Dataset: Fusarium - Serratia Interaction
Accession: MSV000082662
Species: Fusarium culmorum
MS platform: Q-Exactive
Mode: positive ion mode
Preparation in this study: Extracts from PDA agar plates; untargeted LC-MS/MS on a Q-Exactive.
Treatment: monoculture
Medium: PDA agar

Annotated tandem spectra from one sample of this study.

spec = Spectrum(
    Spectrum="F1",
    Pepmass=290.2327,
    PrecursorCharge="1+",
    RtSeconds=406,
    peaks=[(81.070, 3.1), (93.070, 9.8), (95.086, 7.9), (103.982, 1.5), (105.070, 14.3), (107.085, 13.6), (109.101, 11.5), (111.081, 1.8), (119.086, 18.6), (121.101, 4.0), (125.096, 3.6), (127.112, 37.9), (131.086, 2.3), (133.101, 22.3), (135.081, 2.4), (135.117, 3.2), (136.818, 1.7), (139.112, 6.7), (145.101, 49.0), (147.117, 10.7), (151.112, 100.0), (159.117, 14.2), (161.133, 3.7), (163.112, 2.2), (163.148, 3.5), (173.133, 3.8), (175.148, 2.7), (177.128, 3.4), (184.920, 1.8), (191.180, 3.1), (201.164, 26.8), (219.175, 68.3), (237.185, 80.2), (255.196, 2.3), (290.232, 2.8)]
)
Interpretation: Ion C15H32NO4+, likely [M+NH4]+ of C15H28O4; structure open.
Annotated peaks: 93.070 = C7H9+; 95.086 = C7H11+; 105.070 = C8H9+; 107.085 = C8H11+; 109.101 = C8H13+; 119.086 = C9H11+; 127.112 = C8H15O+; 133.101 = C10H13+; 139.112 = C9H15O+; 145.101 = C11H13+; 147.117 = C11H15+; 151.112 = C10H15O+; 159.117 = C12H15+; 201.164 = C15H21+; 219.175 = C15H23O+; 237.185 = C15H25O2+; 290.232 = C15H32NO4+ (precursor)

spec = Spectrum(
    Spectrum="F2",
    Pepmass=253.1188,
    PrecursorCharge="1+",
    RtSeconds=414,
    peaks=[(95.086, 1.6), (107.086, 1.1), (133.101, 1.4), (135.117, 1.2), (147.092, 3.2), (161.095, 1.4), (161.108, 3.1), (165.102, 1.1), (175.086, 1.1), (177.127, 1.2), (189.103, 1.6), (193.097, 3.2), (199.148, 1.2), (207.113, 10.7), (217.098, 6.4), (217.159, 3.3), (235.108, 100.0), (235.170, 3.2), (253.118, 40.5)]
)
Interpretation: Ion C12H17N2O4+, likely [M+H]+ of C12H16N2O4; structure open.
Annotated peaks: 207.113 = C11H15N2O2+; 217.098 = C12H13N2O2+; 235.108 = C12H15N2O3+; 253.118 = C12H17N2O4+ (precursor)
Candidates for C12H16N2O4 [M+H]+, with the chance of each: 3-ethyl-2,5-pyrazinedipropanoic acid, CCc1nc(CCC(=O)O)cnc1CCC(=O)O: 0.17; Cc1nc(CCC(=O)O)c(C)nc1CCC(=O)O: 0.13; OCC1Cc2nc3c(nc2CO1)C(CO)OCC3: 0.05; something else: 0.65

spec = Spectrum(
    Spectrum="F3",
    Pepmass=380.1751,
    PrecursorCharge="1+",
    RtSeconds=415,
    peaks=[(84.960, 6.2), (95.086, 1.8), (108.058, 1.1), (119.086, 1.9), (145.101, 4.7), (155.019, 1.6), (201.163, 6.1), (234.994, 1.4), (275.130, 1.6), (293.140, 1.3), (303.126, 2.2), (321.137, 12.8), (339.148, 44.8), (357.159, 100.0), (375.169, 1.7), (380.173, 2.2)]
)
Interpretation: Unassigned.

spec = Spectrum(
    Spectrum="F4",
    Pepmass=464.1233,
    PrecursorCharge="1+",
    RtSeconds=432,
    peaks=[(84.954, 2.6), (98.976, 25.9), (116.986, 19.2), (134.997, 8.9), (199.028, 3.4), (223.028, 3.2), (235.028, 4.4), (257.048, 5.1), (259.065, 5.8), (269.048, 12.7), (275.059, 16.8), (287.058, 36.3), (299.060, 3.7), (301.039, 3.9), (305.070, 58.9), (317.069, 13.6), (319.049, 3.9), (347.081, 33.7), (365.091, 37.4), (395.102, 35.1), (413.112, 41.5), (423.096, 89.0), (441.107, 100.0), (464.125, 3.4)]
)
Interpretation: No confident match or formula.

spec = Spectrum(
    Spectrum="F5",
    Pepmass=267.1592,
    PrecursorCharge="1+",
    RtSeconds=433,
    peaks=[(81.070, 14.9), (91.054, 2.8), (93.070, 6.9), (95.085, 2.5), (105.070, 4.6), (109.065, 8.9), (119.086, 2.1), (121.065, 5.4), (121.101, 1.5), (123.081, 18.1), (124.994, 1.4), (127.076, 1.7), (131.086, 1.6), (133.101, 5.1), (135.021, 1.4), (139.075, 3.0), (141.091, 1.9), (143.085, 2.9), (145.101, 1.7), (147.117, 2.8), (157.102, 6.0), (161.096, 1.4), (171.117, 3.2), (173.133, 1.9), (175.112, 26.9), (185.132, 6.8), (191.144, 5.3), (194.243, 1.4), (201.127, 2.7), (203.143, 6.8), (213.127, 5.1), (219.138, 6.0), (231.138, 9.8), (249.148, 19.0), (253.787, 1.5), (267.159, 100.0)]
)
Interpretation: Ion C15H23O4+, likely [M+H]+ of C15H22O4; structure open.
Annotated peaks: 81.070 = C6H9+; 91.054 = C7H7+; 93.070 = C7H9+; 95.085 = C7H11+; 105.070 = C8H9+; 109.065 = C7H9O+; 119.086 = C9H11+; 121.065 = C8H9O+; 121.101 = C9H13+; 123.081 = C8H11O+; 127.076 = C7H11O2+; 131.086 = C10H11+; 133.101 = C10H13+; 139.075 = C8H11O2+; 141.091 = C8H13O2+; 143.085 = C11H11+; 145.101 = C11H13+; 147.117 = C11H15+; 157.102 = C12H13+; 161.096 = C11H13O+; 171.117 = C13H15+; 173.133 = C13H17+; 175.112 = C12H15O+; 185.132 = C14H17+; 191.144 = C13H19O+; 201.127 = C14H17O+; 203.143 = C14H19O+; 213.127 = C15H17O+; 219.138 = C14H19O2+; 231.138 = C15H19O2+; 249.148 = C15H21O3+; 267.159 = C15H23O4+ (precursor)

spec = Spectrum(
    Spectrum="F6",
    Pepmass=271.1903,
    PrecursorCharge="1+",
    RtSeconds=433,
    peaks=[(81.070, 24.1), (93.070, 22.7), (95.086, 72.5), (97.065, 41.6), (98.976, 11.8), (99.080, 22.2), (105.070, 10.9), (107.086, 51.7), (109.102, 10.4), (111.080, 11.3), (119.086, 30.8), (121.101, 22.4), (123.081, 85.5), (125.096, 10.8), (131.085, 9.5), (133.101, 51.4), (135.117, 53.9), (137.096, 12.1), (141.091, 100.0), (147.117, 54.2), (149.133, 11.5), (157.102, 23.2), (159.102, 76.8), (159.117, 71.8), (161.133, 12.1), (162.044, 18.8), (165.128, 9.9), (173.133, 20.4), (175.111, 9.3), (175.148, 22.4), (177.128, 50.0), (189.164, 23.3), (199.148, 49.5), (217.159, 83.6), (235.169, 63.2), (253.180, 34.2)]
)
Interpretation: Composition C15H27O4+; not identified further.
Annotated peaks: 81.070 = C6H9+; 93.070 = C7H9+; 95.086 = C7H11+; 97.065 = C6H9O+; 99.080 = C6H11O+; 105.070 = C8H9+; 107.086 = C8H11+; 109.102 = C8H13+; 111.080 = C7H11O+; 119.086 = C9H11+; 121.101 = C9H13+; 123.081 = C8H11O+; 125.096 = C8H13O+; 131.085 = C10H11+; 133.101 = C10H13+; 135.117 = C10H15+; 137.096 = C9H13O+; 141.091 = C8H13O2+; 147.117 = C11H15+; 149.133 = C11H17+; 157.102 = C12H13+; 159.102 = C8H15O3+; 159.117 = C12H15+; 161.133 = C12H17+; 165.128 = C11H17O+; 173.133 = C13H17+; 175.111 = C12H15O+; 175.148 = C13H19+; 177.128 = C12H17O+; 189.164 = C14H21+; 199.148 = C15H19+; 217.159 = C15H21O+; 235.169 = C15H23O2+; 253.180 = C15H25O3+

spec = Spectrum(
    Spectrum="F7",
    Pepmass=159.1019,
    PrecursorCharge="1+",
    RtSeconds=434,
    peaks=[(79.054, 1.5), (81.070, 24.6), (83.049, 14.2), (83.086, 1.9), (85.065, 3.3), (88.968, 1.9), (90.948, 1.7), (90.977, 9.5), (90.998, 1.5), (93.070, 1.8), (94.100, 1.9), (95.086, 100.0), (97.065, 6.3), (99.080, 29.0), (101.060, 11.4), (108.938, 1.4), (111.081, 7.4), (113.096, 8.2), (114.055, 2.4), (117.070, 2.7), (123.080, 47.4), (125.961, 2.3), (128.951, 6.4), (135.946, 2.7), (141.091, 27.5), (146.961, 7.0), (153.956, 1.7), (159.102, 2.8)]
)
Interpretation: Composition C8H15O3+; not identified further. Possibly an in-source product of F6.
Annotated peaks: 81.070 = C6H9+; 83.049 = C5H7O+; 95.086 = C7H11+; 97.065 = C6H9O+; 99.080 = C6H11O+; 101.060 = C5H9O2+; 111.081 = C7H11O+; 113.096 = C7H13O+; 123.080 = C8H11O+; 141.091 = C8H13O2+; 159.102 = C8H15O3+ (precursor)

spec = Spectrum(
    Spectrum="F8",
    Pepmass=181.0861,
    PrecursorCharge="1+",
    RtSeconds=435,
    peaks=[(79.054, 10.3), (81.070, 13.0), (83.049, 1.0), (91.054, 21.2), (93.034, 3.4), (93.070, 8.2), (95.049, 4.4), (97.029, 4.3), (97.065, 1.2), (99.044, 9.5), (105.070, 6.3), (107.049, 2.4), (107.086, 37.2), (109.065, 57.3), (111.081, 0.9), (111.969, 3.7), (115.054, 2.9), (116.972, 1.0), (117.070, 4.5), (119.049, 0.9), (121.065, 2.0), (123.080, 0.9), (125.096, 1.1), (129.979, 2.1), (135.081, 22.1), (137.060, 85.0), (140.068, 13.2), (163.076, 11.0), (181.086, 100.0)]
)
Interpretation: Composition C10H13O3+; not identified further.
Annotated peaks: 79.054 = C6H7+; 81.070 = C6H9+; 91.054 = C7H7+; 93.034 = C6H5O+; 93.070 = C7H9+; 95.049 = C6H7O+; 97.029 = C5H5O2+; 99.044 = C5H7O2+; 105.070 = C8H9+; 107.086 = C8H11+; 109.065 = C7H9O+; 117.070 = C9H9+; 135.081 = C9H11O+; 137.060 = C8H9O2+; 163.076 = C10H11O2+; 181.086 = C10H13O3+ (precursor)

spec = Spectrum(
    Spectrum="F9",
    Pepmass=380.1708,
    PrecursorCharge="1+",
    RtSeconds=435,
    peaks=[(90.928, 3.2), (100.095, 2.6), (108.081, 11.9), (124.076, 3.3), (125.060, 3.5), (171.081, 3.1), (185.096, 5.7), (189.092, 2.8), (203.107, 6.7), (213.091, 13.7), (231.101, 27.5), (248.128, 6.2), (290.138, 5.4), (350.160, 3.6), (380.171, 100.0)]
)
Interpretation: Composition C19H26NO7+; not identified further.
Annotated peaks: 108.081 = C7H10N+; 124.076 = C7H10NO+; 125.060 = C7H9O2+; 171.081 = C12H11O+; 185.096 = C13H13O+; 189.092 = C12H13O2+; 203.107 = C13H15O2+; 213.091 = C14H13O2+; 231.101 = C14H15O3+; 248.128 = C14H18NO3+; 290.138 = C16H20NO4+; 350.160 = C18H24NO6+; 380.171 = C19H26NO7+ (precursor)

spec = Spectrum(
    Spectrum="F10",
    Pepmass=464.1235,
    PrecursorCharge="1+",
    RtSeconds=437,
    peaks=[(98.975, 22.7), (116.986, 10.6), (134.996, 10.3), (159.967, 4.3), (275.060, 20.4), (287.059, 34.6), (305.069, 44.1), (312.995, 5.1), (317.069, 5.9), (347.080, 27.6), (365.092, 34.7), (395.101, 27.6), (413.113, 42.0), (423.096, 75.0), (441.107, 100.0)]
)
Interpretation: Unassigned.

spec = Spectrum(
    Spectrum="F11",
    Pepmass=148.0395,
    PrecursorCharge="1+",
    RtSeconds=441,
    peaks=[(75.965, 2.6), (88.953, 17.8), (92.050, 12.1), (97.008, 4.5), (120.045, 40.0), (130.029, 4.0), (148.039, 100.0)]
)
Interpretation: Ion C8H6NO2+, likely [M+H]+ of C8H5NO2; structure open.
Annotated peaks: 92.050 = C6H6N+; 120.045 = C7H6NO+; 148.039 = C8H6NO2+ (precursor)
Candidates for C8H5NO2 [M+H]+, with the chance of each: Isatin, O=C1C(O)=Nc2ccccc21: 0.38; something else: 0.62

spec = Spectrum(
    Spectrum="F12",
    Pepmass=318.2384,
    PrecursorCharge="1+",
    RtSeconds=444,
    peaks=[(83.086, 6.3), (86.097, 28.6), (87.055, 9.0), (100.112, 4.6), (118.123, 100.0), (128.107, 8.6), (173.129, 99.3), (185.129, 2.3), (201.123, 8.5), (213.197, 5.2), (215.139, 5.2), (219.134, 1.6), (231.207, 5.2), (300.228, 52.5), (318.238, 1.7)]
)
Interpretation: Ion C15H32N3O4+, likely [M+H]+ of C15H31N3O4; structure open.
Annotated peaks: 83.086 = C6H11+; 86.097 = C5H12N+; 87.055 = C3H7N2O+; 100.112 = C6H14N+; 118.123 = C6H16NO+; 128.107 = C7H14NO+; 173.129 = C8H17N2O2+; 201.123 = C9H17N2O3+; 213.197 = C12H25N2O+; 215.139 = C10H19N2O3+; 231.207 = C12H27N2O2+; 300.228 = C15H30N3O3+; 318.238 = C15H32N3O4+ (precursor)

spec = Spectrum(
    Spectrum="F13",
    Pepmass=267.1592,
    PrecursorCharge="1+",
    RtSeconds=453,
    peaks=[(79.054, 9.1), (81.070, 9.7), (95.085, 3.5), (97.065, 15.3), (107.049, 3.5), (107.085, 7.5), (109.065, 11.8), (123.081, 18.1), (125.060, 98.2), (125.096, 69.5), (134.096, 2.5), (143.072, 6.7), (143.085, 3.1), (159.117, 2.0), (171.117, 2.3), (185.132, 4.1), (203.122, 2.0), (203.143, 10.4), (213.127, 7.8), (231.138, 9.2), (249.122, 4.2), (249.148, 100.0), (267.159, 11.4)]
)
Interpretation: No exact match. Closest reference: 7-oxabicyclo[4.1.0]hept-3-ylmethyl7-oxabicyclo[4.1.0]heptane-3-carboxylate, O=C(OCC1CCC2OC2C1)C1CCC2OC2C1 ([M+H]+ 253.1434), shifted by +14.0157 (+CH2). Formula C15H22O4, [M+H]+. The link is tentative.
Annotated peaks: 79.054 = C6H7+; 81.070 = C6H9+; 95.085 = C7H11+; 97.065 = C6H9O+; 107.049 = C7H7O+; 107.085 = C8H11+; 109.065 = C7H9O+; 123.081 = C8H11O+; 125.060 = C7H9O2+; 125.096 = C8H13O+; 171.117 = C13H15+; 185.132 = C14H17+; 203.143 = C14H19O+; 213.127 = C15H17O+; 231.138 = C15H19O2+; 249.148 = C15H21O3+; 267.159 = C15H23O4+ (precursor)

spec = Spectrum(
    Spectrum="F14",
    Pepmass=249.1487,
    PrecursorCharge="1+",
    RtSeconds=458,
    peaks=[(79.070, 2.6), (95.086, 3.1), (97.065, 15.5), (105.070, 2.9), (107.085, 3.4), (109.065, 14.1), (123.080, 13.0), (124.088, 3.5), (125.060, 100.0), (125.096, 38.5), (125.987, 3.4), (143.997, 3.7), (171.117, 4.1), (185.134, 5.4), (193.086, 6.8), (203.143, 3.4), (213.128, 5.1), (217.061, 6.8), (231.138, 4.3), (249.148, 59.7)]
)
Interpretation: Composition C15H21O3+; not identified further.
Annotated peaks: 97.065 = C6H9O+; 109.065 = C7H9O+; 123.080 = C8H11O+; 125.060 = C7H9O2+; 125.096 = C8H13O+; 171.117 = C13H15+; 185.134 = C14H17+; 193.086 = C11H13O3+; 213.128 = C15H17O+; 231.138 = C15H19O2+; 249.148 = C15H21O3+ (precursor)

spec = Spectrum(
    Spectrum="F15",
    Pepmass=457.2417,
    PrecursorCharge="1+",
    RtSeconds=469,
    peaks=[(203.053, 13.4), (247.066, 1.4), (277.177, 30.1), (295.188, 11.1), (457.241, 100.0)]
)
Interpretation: Ion C21H38NaO9+, likely [M+Na]+ of C21H38O9; structure open.
Annotated peaks: 203.053 = C6H12NaO6+; 277.177 = C15H26NaO3+; 295.188 = C15H28NaO4+; 457.241 = C21H38NaO9+ (precursor)

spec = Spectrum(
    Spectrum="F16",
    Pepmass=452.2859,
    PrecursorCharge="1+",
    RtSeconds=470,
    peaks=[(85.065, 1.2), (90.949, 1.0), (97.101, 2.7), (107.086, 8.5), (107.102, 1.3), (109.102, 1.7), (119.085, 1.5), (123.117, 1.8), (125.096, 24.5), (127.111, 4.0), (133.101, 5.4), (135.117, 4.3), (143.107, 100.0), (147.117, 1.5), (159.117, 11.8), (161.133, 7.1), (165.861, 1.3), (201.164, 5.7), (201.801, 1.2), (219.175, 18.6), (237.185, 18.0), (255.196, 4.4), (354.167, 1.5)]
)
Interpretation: Ion C21H42NO9+, likely [M+NH4]+ of C21H38O9; structure open.
Annotated peaks: 107.086 = C8H11+; 125.096 = C8H13O+; 127.111 = C8H15O+; 133.101 = C10H13+; 135.117 = C10H15+; 143.107 = C8H15O2+; 159.117 = C12H15+; 161.133 = C12H17+; 201.164 = C15H21+; 219.175 = C15H23O+; 237.185 = C15H25O2+; 255.196 = C15H27O3+

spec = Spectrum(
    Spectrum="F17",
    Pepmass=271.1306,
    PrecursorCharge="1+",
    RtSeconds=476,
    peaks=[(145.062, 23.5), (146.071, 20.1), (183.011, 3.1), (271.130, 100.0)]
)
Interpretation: Composition C15H20NaO3+; not identified further.
Annotated peaks: 145.062 = C8H10NaO+; 271.130 = C15H20NaO3+ (precursor)

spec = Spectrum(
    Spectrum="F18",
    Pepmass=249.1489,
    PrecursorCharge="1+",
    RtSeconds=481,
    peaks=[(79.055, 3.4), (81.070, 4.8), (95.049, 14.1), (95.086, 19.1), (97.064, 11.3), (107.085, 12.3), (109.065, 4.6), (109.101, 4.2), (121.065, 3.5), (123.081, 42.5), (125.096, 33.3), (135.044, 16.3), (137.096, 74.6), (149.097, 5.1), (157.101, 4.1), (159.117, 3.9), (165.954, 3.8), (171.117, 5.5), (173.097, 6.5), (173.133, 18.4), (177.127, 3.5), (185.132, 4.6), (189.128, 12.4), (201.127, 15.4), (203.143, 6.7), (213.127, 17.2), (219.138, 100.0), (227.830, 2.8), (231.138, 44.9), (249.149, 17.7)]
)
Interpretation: Composition C15H21O3+; not identified further.
Annotated peaks: 81.070 = C6H9+; 95.049 = C6H7O+; 95.086 = C7H11+; 97.064 = C6H9O+; 107.085 = C8H11+; 109.065 = C7H9O+; 109.101 = C8H13+; 123.081 = C8H11O+; 125.096 = C8H13O+; 135.044 = C8H7O2+; 137.096 = C9H13O+; 149.097 = C10H13O+; 157.101 = C12H13+; 171.117 = C13H15+; 173.097 = C12H13O+; 173.133 = C13H17+; 185.132 = C14H17+; 189.128 = C13H17O+; 201.127 = C14H17O+; 203.143 = C14H19O+; 213.127 = C15H17O+; 219.138 = C14H19O2+; 231.138 = C15H19O2+; 249.149 = C15H21O3+ (precursor)
